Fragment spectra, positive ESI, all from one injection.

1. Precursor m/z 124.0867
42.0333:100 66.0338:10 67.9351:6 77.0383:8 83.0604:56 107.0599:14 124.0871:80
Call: Ion formula C6H10N3+; adduct and structure open. (p = 1.00). RT = 520 s.
Annotated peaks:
  42.0333 C2H4N+ (loss of C4H6N2)
  66.0338 C4H4N+ (loss of C2H6N2)
  83.0604 C4H7N2+ (loss of C2H3N)
  107.0599 C6H7N2+ (loss of NH3)
  124.0871 C6H10N3+ precursor

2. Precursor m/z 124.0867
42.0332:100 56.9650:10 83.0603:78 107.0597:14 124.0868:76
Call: Ion formula C6H10N3+; adduct and structure open. (p = 1.00). RT = 506 s.
Annotated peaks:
  42.0332 C2H4N+ (loss of C4H6N2)
  83.0603 C4H7N2+ (loss of C2H3N)
  107.0597 C6H7N2+ (loss of NH3)
  124.0868 C6H10N3+ precursor

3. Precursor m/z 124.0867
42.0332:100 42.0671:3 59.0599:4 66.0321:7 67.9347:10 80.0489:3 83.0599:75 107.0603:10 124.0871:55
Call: Ion formula C6H10N3+; adduct and structure open. (p = 1.00). RT = 519 s.
Annotated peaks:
  42.0332 C2H4N+ (loss of C4H6N2)
  59.0599 C2H7N2+ (loss of C4H3N)
  83.0599 C4H7N2+ (loss of C2H3N)
  107.0603 C6H7N2+ (loss of NH3)
  124.0871 C6H10N3+ precursor

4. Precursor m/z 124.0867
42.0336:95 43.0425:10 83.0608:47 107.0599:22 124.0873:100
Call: Ion formula C6H10N3+; adduct and structure open. (p = 1.00). RT = 517 s.
Annotated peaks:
  42.0336 C2H4N+ (loss of C4H6N2)
  83.0608 C4H7N2+ (loss of C2H3N)
  107.0599 C6H7N2+ (loss of NH3)
  124.0873 C6H10N3+ precursor

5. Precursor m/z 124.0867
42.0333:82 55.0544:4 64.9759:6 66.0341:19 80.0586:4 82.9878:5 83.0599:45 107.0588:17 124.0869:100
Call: Ion formula C6H10N3+; adduct and structure open. (p = 1.00). RT = 512 s.
Annotated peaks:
  42.0333 C2H4N+ (loss of C4H6N2)
  55.0544 C4H7+ (loss of C2H3N3)
  66.0341 C4H4N+ (loss of C2H6N2)
  83.0599 C4H7N2+ (loss of C2H3N)
  124.0869 C6H10N3+ precursor

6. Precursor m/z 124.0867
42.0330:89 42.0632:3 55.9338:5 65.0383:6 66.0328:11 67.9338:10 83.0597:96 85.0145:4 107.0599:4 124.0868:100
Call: Ion formula C6H10N3+; adduct and structure open. (p = 1.00). RT = 509 s.
Annotated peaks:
  42.0330 C2H4N+ (loss of C4H6N2)
  65.0383 C5H5+ (loss of CH5N3)
  66.0328 C4H4N+ (loss of C2H6N2)
  83.0597 C4H7N2+ (loss of C2H3N)
  107.0599 C6H7N2+ (loss of NH3)
  124.0868 C6H10N3+ precursor

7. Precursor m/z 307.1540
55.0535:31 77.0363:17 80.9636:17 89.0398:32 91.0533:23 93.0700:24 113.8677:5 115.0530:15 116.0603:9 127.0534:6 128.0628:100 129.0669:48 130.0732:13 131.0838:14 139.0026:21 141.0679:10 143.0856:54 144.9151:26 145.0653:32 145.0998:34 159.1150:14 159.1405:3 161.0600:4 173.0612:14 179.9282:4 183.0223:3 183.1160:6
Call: Likely formula C17H22O5 ([M+H]+, ion C17H23O5+). (p = 0.92). RT = 518 s.
Annotated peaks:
  55.0535 C4H7+
  91.0533 C7H7+
  93.0700 C7H9+
  115.0530 C9H7+
  127.0534 C10H7+
  143.0856 C11H11+
  145.0653 C10H9O+
  145.0998 C11H13+
  183.1160 C14H15+
Chance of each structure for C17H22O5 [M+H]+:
  Xanthinin, C=C1C(=O)OC2CC(C)C(C(CC(C)=O)OC(C)=O)=CCC12 (0.28)
  C=C1C(=O)OC2C=C(CCC(C)=O)C(C)CC(OC(C)=O)C12 (0.04)
  Ergolide, C=C1C(=O)OC2CC(C)C3CCC(=O)C3(C)C(OC(C)=O)C12 (0.04)
  none of these (0.64)

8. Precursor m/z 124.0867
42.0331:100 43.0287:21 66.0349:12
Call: Likely formula C6H9N3 ([M+H]+, ion C6H10N3+). (p = 0.92). RT = 520 s.
Annotated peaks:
  42.0331 C2H4N+ (loss of C4H6N2)
  66.0349 C4H4N+ (loss of C2H6N2)
Chance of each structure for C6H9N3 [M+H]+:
  2-amino-4,6-dimethylpyrimidine, Cc1cc(C)nc(N)n1 (0.28)
  2,5-dimethylpyrimidin-4-amine, Cc1ncc(C)c(N)n1 (0.06)
  none of these (0.66)

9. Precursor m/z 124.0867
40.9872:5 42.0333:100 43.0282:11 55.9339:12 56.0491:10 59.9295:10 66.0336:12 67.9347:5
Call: Likely formula C6H9N3 ([M+H]+, ion C6H10N3+). (p = 0.95). RT = 521 s.
Annotated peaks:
  42.0333 C2H4N+ (loss of C4H6N2)
  56.0491 C3H6N+ (loss of C3H4N2)
  66.0336 C4H4N+ (loss of C2H6N2)
Chance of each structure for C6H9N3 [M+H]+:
  2,4,6-trimethyl-1,3,5-triazine, Cc1nc(C)nc(C)n1 (0.17)
  2-amino-4,6-dimethylpyrimidine, Cc1cc(C)nc(N)n1 (0.05)
  Cyanomethine, Cc1cc(N)nc(C)n1 (0.04)
  none of these (0.74)

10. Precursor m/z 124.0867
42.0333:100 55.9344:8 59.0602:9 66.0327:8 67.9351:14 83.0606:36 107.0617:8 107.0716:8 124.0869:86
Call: Ion formula C6H10N3+; adduct and structure open. (p = 1.00). RT = 510 s.
Annotated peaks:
  42.0333 C2H4N+ (loss of C4H6N2)
  59.0602 C2H7N2+ (loss of C4H3N)
  66.0327 C4H4N+ (loss of C2H6N2)
  83.0606 C4H7N2+ (loss of C2H3N)
  124.0869 C6H10N3+ precursor

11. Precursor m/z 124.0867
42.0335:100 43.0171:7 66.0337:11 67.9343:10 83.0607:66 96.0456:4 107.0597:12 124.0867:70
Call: Ion formula C6H10N3+; adduct and structure open. (p = 1.00). RT = 521 s.
Annotated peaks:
  42.0335 C2H4N+ (loss of C4H6N2)
  66.0337 C4H4N+ (loss of C2H6N2)
  83.0607 C4H7N2+ (loss of C2H3N)
  107.0597 C6H7N2+ (loss of NH3)
  124.0867 C6H10N3+ precursor

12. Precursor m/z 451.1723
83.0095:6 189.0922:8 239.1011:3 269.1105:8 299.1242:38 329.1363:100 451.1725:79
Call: Likely formula C24H28O7 ([M+Na]+, ion C24H28NaO7+). (p = 0.98). RT = 518 s.
Annotated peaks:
  83.0095 C2H4NaO2+
  299.1242 C16H20NaO4+
  451.1725 C24H28NaO7+ precursor
Chance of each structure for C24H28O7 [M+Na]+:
  14-deacetyl astellolide A, CC(=O)OCC12CCCC(C)(CO)C1C(OC(=O)c1ccccc1)CC1=C2COC1=O (0.19)
  CC(=O)OCC1(C)CCCC2(CO)C3=C(CC(OC(=O)c4ccccc4)C12)C(=O)OC3 (in silico) (0.04)
  none of these (0.77)

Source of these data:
Sample origin: Aspergillus section Flavi
Instrument: Agilent Quadrupole Time-of-Flight LC/MS
This injection: time: 7 days; medium: Czapek yeast agar (CYA); material: agar culture plugs; extract: isopropanol:ethyl acetate (1:3) with 1% formic acid
Dataset: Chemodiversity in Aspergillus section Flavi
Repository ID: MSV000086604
